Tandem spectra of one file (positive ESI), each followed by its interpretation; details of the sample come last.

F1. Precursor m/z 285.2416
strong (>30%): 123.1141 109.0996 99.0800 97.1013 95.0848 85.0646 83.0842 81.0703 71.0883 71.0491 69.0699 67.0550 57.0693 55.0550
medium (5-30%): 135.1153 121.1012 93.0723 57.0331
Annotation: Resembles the [M+H-H2O]+ spectrum of FA 18:1;O2 (m/z 297.2424); the precursor differs by -C. (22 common, 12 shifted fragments) Ion formula C17H33O3+. Treat the relationship as a lead only. Retention time: 2752 s.
Fragment ions: 135.1153 = C10H15+; 109.0996 = C8H13+; 99.0800 = C6H11O+; 97.1013 = C7H13+; 95.0848 = C7H11+; 85.0646 = C5H9O+; 83.0842 = C6H11+; 81.0703 = C6H9+; 71.0491 = C4H7O+; 69.0699 = C5H9+; 67.0550 = C5H7+; 57.0693 = C4H9+; 57.0331 = C3H5O+; 55.0550 = C4H7+

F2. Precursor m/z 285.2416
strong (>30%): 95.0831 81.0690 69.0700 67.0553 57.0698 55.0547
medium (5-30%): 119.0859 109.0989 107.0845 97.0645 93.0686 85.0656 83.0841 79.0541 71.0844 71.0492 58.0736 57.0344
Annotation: The ion is C17H33O3+. Retention time: 2747 s.
Fragment ions: 119.0859 = C9H11+; 107.0845 = C8H11+; 97.0645 = C6H9O+; 93.0686 = C7H9+; 85.0656 = C5H9O+; 83.0841 = C6H11+; 81.0690 = C6H9+; 79.0541 = C6H7+; 71.0844 = C5H11+; 71.0492 = C4H7O+; 69.0700 = C5H9+; 67.0553 = C5H7+; 57.0698 = C4H9+; 57.0344 = C3H5O+; 55.0547 = C4H7+

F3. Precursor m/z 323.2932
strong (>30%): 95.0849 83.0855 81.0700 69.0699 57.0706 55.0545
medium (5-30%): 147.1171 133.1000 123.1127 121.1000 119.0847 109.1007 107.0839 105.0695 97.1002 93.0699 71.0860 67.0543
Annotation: The ion is C21H39O2+. Retention time: 2746 s.
Fragment ions: 147.1171 = C11H15+; 119.0847 = C9H11+; 109.1007 = C8H13+; 107.0839 = C8H11+; 105.0695 = C8H9+; 97.1002 = C7H13+; 95.0849 = C7H11+; 93.0699 = C7H9+; 83.0855 = C6H11+; 81.0700 = C6H9+; 71.0860 = C5H11+; 69.0699 = C5H9+; 67.0543 = C5H7+; 57.0706 = C4H9+; 55.0545 = C4H7+

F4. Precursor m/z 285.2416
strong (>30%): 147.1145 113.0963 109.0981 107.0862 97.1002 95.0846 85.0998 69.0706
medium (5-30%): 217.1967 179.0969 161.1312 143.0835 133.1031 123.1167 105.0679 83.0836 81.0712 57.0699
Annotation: Level 3: related to FA 18:2;O, with -C (-12.0000 Da). (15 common, 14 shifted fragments) That gives C17H32O3 ([M+H]+). The formula is firmer than the structure. Retention time: 2769 s.
Fragment ions: 123.1167 = C9H15+; 113.0963 = C7H13O+; 107.0862 = C8H11+; 105.0679 = C8H9+; 97.1002 = C7H13+; 95.0846 = C7H11+; 85.0998 = C6H13+; 83.0836 = C6H11+; 69.0706 = C5H9+; 57.0699 = C4H9+

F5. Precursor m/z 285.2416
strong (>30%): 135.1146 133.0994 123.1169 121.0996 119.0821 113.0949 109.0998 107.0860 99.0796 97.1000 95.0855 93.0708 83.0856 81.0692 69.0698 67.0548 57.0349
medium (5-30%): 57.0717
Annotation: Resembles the [M+H]+ spectrum of FA 18:1 (m/z 283.2632); the precursor differs by +O -CH2. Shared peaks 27, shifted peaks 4. That gives C17H32O3 ([M+H]+). The link is tentative. Retention time: 2760 s.
Fragment ions: 135.1146 = C10H15+; 123.1169 = C9H15+; 113.0949 = C7H13O+; 109.0998 = C8H13+; 107.0860 = C8H11+; 99.0796 = C6H11O+; 97.1000 = C7H13+; 95.0855 = C7H11+; 93.0708 = C7H9+; 83.0856 = C6H11+; 81.0692 = C6H9+; 69.0698 = C5H9+; 67.0548 = C5H7+

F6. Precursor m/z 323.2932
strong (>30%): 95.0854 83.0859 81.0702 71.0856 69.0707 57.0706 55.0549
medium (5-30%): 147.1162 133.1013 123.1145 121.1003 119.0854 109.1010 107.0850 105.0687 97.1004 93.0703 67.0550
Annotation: The ion is C21H39O2+. Retention time: 2763 s.
Fragment ions: 147.1162 = C11H15+; 119.0854 = C9H11+; 109.1010 = C8H13+; 107.0850 = C8H11+; 105.0687 = C8H9+; 97.1004 = C7H13+; 95.0854 = C7H11+; 93.0703 = C7H9+; 83.0859 = C6H11+; 81.0702 = C6H9+; 71.0856 = C5H11+; 69.0707 = C5H9+; 67.0550 = C5H7+; 57.0706 = C4H9+; 55.0549 = C4H7+

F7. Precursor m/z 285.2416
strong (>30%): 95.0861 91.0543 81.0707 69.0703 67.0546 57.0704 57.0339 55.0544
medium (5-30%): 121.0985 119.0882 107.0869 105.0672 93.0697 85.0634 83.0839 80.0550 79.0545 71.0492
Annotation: The ion is C17H33O3+. Retention time: 2752 s.
Fragment ions: 95.0861 = C7H11+; 93.0697 = C7H9+; 91.0543 = C7H7+; 85.0634 = C5H9O+; 83.0839 = C6H11+; 81.0707 = C6H9+; 79.0545 = C6H7+; 71.0492 = C4H7O+; 69.0703 = C5H9+; 67.0546 = C5H7+; 57.0704 = C4H9+; 57.0339 = C3H5O+; 55.0544 = C4H7+

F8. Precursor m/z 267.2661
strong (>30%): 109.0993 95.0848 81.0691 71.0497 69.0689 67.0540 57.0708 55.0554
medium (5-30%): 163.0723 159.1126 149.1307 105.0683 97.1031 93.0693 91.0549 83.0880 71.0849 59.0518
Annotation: C18H35O+; most likely C18H34O as [M+H]+. No structure assigned. Retention time: 2765 s.
Fragment ions: 109.0993 = C8H13+; 95.0848 = C7H11+; 93.0693 = C7H9+; 81.0691 = C6H9+; 71.0849 = C5H11+; 71.0497 = C4H7O+; 69.0689 = C5H9+; 67.0540 = C5H7+; 57.0708 = C4H9+; 55.0554 = C4H7+

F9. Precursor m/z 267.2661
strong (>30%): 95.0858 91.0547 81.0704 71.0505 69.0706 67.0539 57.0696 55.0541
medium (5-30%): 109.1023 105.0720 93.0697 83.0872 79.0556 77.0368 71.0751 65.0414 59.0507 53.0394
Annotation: The ion is C18H35O+. Retention time: 2765 s.
Fragment ions: 95.0858 = C7H11+; 93.0697 = C7H9+; 81.0704 = C6H9+; 69.0706 = C5H9+; 67.0539 = C5H7+; 57.0696 = C4H9+; 55.0541 = C4H7+; 53.0394 = C4H5+

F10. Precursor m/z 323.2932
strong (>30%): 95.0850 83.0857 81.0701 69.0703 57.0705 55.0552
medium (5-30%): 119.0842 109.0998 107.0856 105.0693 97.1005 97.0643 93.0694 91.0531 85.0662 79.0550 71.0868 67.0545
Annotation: The ion is C21H39O2+. Retention time: 2763 s.
Fragment ions: 119.0842 = C9H11+; 109.0998 = C8H13+; 107.0856 = C8H11+; 105.0693 = C8H9+; 97.1005 = C7H13+; 97.0643 = C6H9O+; 95.0850 = C7H11+; 93.0694 = C7H9+; 91.0531 = C7H7+; 83.0857 = C6H11+; 81.0701 = C6H9+; 79.0550 = C6H7+; 69.0703 = C5H9+; 67.0545 = C5H7+; 57.0705 = C4H9+; 55.0552 = C4H7+

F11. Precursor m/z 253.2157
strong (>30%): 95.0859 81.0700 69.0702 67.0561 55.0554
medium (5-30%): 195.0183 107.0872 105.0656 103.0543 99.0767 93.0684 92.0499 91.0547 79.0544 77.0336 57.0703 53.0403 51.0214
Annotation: The ion is C16H29O2+. Retention time: 2754 s.
Fragment ions: 103.0543 = C8H7+; 95.0859 = C7H11+; 93.0684 = C7H9+; 91.0547 = C7H7+; 81.0700 = C6H9+; 79.0544 = C6H7+; 69.0702 = C5H9+; 57.0703 = C4H9+; 55.0554 = C4H7+; 51.0214 = C4H3+

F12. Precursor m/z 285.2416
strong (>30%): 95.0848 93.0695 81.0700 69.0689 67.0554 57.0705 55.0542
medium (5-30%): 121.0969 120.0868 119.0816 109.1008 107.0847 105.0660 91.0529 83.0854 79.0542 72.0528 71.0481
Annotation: The ion is C17H33O3+. Retention time: 2744 s.
Fragment ions: 109.1008 = C8H13+; 107.0847 = C8H11+; 95.0848 = C7H11+; 93.0695 = C7H9+; 91.0529 = C7H7+; 83.0854 = C6H11+; 81.0700 = C6H9+; 79.0542 = C6H7+; 71.0481 = C4H7O+; 69.0689 = C5H9+; 67.0554 = C5H7+; 57.0705 = C4H9+; 55.0542 = C4H7+

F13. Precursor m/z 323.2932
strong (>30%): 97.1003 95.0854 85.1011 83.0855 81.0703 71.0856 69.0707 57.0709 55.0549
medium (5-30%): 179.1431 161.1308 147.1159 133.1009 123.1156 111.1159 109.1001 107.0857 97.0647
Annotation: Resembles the [M+H]+ spectrum of FA 22:1 (m/z 339.3258); the precursor differs by -CH4. 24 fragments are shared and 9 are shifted. Likely C21H38O2, observed as [M+H]+. The link is tentative. Retention time: 2751 s.
Fragment ions: 161.1308 = C12H17+; 147.1159 = C11H15+; 123.1156 = C9H15+; 111.1159 = C8H15+; 109.1001 = C8H13+; 107.0857 = C8H11+; 97.1003 = C7H13+; 97.0647 = C6H9O+; 95.0854 = C7H11+; 85.1011 = C6H13+; 83.0855 = C6H11+; 81.0703 = C6H9+; 71.0856 = C5H11+; 69.0707 = C5H9+; 57.0709 = C4H9+; 55.0549 = C4H7+

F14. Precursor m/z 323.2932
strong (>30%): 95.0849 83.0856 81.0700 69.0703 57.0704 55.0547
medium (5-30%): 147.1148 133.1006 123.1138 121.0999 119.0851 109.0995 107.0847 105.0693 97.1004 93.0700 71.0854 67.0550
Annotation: The ion is C21H39O2+. Retention time: 2760 s.
Fragment ions: 147.1148 = C11H15+; 119.0851 = C9H11+; 109.0995 = C8H13+; 107.0847 = C8H11+; 105.0693 = C8H9+; 97.1004 = C7H13+; 95.0849 = C7H11+; 93.0700 = C7H9+; 83.0856 = C6H11+; 81.0700 = C6H9+; 71.0854 = C5H11+; 69.0703 = C5H9+; 67.0550 = C5H7+; 57.0704 = C4H9+; 55.0547 = C4H7+

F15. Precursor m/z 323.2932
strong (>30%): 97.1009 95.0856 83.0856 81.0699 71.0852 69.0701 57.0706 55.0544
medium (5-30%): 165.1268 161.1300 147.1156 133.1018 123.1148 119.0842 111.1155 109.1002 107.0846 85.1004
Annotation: Level 3: related to FA 22:1, with -CH4 (-16.0313 Da). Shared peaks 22, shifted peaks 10. That gives C21H38O2 ([M+H]+). The scaffold is a hypothesis. Retention time: 2746 s.
Fragment ions: 147.1156 = C11H15+; 123.1148 = C9H15+; 119.0842 = C9H11+; 111.1155 = C8H15+; 109.1002 = C8H13+; 107.0846 = C8H11+; 97.1009 = C7H13+; 95.0856 = C7H11+; 85.1004 = C6H13+; 83.0856 = C6H11+; 81.0699 = C6H9+; 71.0852 = C5H11+; 69.0701 = C5H9+; 57.0706 = C4H9+; 55.0544 = C4H7+

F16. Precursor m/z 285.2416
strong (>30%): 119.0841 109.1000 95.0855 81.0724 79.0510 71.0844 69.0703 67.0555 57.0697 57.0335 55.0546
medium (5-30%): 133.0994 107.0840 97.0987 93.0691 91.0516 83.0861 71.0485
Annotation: The ion is C17H33O3+. Retention time: 2761 s.
Fragment ions: 119.0841 = C9H11+; 109.1000 = C8H13+; 107.0840 = C8H11+; 95.0855 = C7H11+; 93.0691 = C7H9+; 83.0861 = C6H11+; 71.0844 = C5H11+; 71.0485 = C4H7O+; 69.0703 = C5H9+; 57.0697 = C4H9+; 57.0335 = C3H5O+; 55.0546 = C4H7+

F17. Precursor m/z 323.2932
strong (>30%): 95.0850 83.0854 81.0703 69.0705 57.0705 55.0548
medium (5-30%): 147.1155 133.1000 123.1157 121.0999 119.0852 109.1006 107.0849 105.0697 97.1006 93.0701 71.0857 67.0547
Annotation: The ion is C21H39O2+. Retention time: 2751 s.
Fragment ions: 147.1155 = C11H15+; 123.1157 = C9H15+; 119.0852 = C9H11+; 109.1006 = C8H13+; 107.0849 = C8H11+; 105.0697 = C8H9+; 97.1006 = C7H13+; 95.0850 = C7H11+; 93.0701 = C7H9+; 83.0854 = C6H11+; 81.0703 = C6H9+; 71.0857 = C5H11+; 69.0705 = C5H9+; 67.0547 = C5H7+; 57.0705 = C4H9+; 55.0548 = C4H7+

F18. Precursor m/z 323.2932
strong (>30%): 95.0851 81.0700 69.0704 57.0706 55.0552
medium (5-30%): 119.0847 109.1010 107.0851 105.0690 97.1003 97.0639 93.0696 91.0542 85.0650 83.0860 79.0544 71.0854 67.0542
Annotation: The ion is C21H39O2+. Retention time: 2751 s.
Fragment ions: 119.0847 = C9H11+; 109.1010 = C8H13+; 107.0851 = C8H11+; 105.0690 = C8H9+; 97.1003 = C7H13+; 97.0639 = C6H9O+; 95.0851 = C7H11+; 93.0696 = C7H9+; 91.0542 = C7H7+; 85.0650 = C5H9O+; 83.0860 = C6H11+; 81.0700 = C6H9+; 79.0544 = C6H7+; 71.0854 = C5H11+; 69.0704 = C5H9+; 67.0542 = C5H7+; 57.0706 = C4H9+; 55.0552 = C4H7+

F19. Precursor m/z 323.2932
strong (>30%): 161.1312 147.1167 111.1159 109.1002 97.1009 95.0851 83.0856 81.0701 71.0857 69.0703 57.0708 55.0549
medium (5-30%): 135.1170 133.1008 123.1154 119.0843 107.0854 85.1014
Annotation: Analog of FA 22:1; mass difference -16.0313, -CH4. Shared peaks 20, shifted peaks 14. Likely C21H38O2, observed as [M+H]+. The link is tentative. Retention time: 2762 s.
Fragment ions: 161.1312 = C12H17+; 147.1167 = C11H15+; 135.1170 = C10H15+; 123.1154 = C9H15+; 119.0843 = C9H11+; 111.1159 = C8H15+; 109.1002 = C8H13+; 107.0854 = C8H11+; 97.1009 = C7H13+; 95.0851 = C7H11+; 85.1014 = C6H13+; 83.0856 = C6H11+; 81.0701 = C6H9+; 71.0857 = C5H11+; 69.0703 = C5H9+; 57.0708 = C4H9+; 55.0549 = C4H7+

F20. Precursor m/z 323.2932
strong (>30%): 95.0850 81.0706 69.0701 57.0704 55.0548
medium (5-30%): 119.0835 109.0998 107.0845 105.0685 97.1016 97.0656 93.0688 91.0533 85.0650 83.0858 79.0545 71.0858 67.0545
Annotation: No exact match. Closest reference: FA 22:1 ([M+H]+ 339.3258), shifted by -16.0313 (-CH4). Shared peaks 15, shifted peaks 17. Ion C21H39O2+, neutral C21H38O2. The formula is firmer than the structure. Retention time: 2747 s.
Fragment ions: 119.0835 = C9H11+; 109.0998 = C8H13+; 107.0845 = C8H11+; 105.0685 = C8H9+; 97.1016 = C7H13+; 97.0656 = C6H9O+; 95.0850 = C7H11+; 93.0688 = C7H9+; 91.0533 = C7H7+; 85.0650 = C5H9O+; 83.0858 = C6H11+; 81.0706 = C6H9+; 79.0545 = C6H7+; 71.0858 = C5H11+; 69.0701 = C5H9+; 67.0545 = C5H7+; 57.0704 = C4H9+; 55.0548 = C4H7+

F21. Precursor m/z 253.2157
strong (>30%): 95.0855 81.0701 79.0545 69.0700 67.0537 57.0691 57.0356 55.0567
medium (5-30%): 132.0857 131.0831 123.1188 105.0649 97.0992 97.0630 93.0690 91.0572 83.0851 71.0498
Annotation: The ion is C16H29O2+. Retention time: 2754 s.
Fragment ions: 97.0992 = C7H13+; 97.0630 = C6H9O+; 95.0855 = C7H11+; 93.0690 = C7H9+; 83.0851 = C6H11+; 81.0701 = C6H9+; 79.0545 = C6H7+; 71.0498 = C4H7O+; 69.0700 = C5H9+; 67.0537 = C5H7+; 57.0691 = C4H9+

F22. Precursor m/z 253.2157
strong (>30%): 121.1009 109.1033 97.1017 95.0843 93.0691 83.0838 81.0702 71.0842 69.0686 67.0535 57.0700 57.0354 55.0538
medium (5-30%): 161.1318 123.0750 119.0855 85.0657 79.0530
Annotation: The ion is C16H29O2+. Retention time: 2754 s.
Fragment ions: 119.0855 = C9H11+; 97.1017 = C7H13+; 95.0843 = C7H11+; 93.0691 = C7H9+; 85.0657 = C5H9O+; 83.0838 = C6H11+; 81.0702 = C6H9+; 79.0530 = C6H7+; 71.0842 = C5H11+; 69.0686 = C5H9+; 67.0535 = C5H7+; 57.0700 = C4H9+; 55.0538 = C4H7+

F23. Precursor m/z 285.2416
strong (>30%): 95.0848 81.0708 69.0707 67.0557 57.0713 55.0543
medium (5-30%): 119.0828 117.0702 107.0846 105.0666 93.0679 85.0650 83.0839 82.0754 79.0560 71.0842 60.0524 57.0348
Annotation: The ion is C17H33O3+. Retention time: 2748 s.
Fragment ions: 117.0702 = C9H9+; 107.0846 = C8H11+; 95.0848 = C7H11+; 93.0679 = C7H9+; 85.0650 = C5H9O+; 83.0839 = C6H11+; 81.0708 = C6H9+; 71.0842 = C5H11+; 69.0707 = C5H9+; 55.0543 = C4H7+

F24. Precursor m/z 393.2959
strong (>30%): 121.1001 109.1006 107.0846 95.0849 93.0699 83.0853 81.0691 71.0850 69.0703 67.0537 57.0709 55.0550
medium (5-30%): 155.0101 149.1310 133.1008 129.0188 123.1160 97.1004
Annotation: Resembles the [M+H]+ spectrum of FA 20:3;O2 (m/z 339.2530); the precursor differs by +C4H6. (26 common, 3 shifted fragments) Likely C24H40O4, observed as [M+H]+. The scaffold is a hypothesis. Retention time: 2748 s.
Fragment ions: 149.1310 = C11H17+; 123.1160 = C9H15+; 109.1006 = C8H13+; 107.0846 = C8H11+; 97.1004 = C7H13+; 95.0849 = C7H11+; 93.0699 = C7H9+; 83.0853 = C6H11+; 81.0691 = C6H9+; 71.0850 = C5H11+; 69.0703 = C5H9+; 67.0537 = C5H7+; 57.0709 = C4H9+; 55.0550 = C4H7+

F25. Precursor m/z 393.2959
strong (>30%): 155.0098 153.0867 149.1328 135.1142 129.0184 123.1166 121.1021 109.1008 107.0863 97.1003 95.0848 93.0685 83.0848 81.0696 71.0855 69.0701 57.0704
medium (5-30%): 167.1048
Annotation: Tentative composition C24H41O4+. Retention time: 2748 s.
Fragment ions: 167.1048 = C10H15O2+; 149.1328 = C11H17+; 129.0184 = C5H5O4+; 123.1166 = C9H15+; 109.1008 = C8H13+; 107.0863 = C8H11+; 97.1003 = C7H13+; 95.0848 = C7H11+; 93.0685 = C7H9+; 83.0848 = C6H11+; 81.0696 = C6H9+; 71.0855 = C5H11+; 69.0701 = C5H9+; 57.0704 = C4H9+

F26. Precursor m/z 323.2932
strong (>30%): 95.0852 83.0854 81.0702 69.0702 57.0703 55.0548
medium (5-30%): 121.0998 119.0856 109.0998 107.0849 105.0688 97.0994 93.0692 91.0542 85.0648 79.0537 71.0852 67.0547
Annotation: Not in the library, but it fragments like FA 22:1 offset by -16.0313 = -CH4. (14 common, 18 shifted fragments) Ion C21H39O2+, neutral C21H38O2. The scaffold is a hypothesis. Retention time: 2760 s.
Fragment ions: 119.0856 = C9H11+; 109.0998 = C8H13+; 107.0849 = C8H11+; 105.0688 = C8H9+; 97.0994 = C7H13+; 95.0852 = C7H11+; 93.0692 = C7H9+; 91.0542 = C7H7+; 85.0648 = C5H9O+; 83.0854 = C6H11+; 81.0702 = C6H9+; 79.0537 = C6H7+; 71.0852 = C5H11+; 69.0702 = C5H9+; 67.0547 = C5H7+; 57.0703 = C4H9+; 55.0548 = C4H7+

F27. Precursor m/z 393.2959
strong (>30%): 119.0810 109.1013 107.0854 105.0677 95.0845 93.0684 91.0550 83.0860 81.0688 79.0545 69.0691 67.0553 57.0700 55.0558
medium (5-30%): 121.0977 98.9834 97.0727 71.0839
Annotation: Tentative composition C24H41O4+. Retention time: 2749 s.
Fragment ions: 109.1013 = C8H13+; 107.0854 = C8H11+; 95.0845 = C7H11+; 93.0684 = C7H9+; 91.0550 = C7H7+; 83.0860 = C6H11+; 81.0688 = C6H9+; 79.0545 = C6H7+; 71.0839 = C5H11+; 69.0691 = C5H9+; 67.0553 = C5H7+; 57.0700 = C4H9+

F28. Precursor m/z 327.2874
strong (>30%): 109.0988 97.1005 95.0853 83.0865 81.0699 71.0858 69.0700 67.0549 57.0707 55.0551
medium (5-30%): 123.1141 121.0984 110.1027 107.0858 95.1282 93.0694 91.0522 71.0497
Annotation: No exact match. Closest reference: MG 18:1 ([M+H-H2O]+ 339.2894), shifted by -12.0000 (-C). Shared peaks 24, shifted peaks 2. Ion formula C20H39O3+. Treat the relationship as a lead only. Retention time: 2766 s.
Fragment ions: 107.0858 = C8H11+; 97.1005 = C7H13+; 95.0853 = C7H11+; 93.0694 = C7H9+; 91.0522 = C7H7+; 83.0865 = C6H11+; 81.0699 = C6H9+; 71.0858 = C5H11+; 71.0497 = C4H7O+; 69.0700 = C5H9+; 67.0549 = C5H7+; 57.0707 = C4H9+; 55.0551 = C4H7+

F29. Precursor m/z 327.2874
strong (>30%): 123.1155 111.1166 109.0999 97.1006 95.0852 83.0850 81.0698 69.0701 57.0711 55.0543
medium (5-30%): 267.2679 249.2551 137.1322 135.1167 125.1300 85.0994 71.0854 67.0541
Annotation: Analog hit: MG 18:1 | [M+H-H2O]+ | delta -12.0000 | -C. 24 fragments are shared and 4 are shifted. That gives C20H39O3+. The scaffold is a hypothesis. Retention time: 2765 s.
Fragment ions: 137.1322 = C10H17+; 135.1167 = C10H15+; 123.1155 = C9H15+; 111.1166 = C8H15+; 109.0999 = C8H13+; 97.1006 = C7H13+; 95.0852 = C7H11+; 85.0994 = C6H13+; 83.0850 = C6H11+; 81.0698 = C6H9+; 71.0854 = C5H11+; 69.0701 = C5H9+; 67.0541 = C5H7+; 57.0711 = C4H9+; 55.0543 = C4H7+

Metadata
Organism or sample type: Sarcandra hainanensis
Instrument: 6520B Q-TOF LC/MS
Preparation in this study: Plant extract analysed by UPLC-MS/MS on an Agilent 6520B Q-TOF in positive mode, with separate acquisitions for precursor ranges 200-400, 400-600 and 600-1000.
Run details: material: plant extract
Title: UPLC-MS/MS data of Sarcandra hainanensis extract
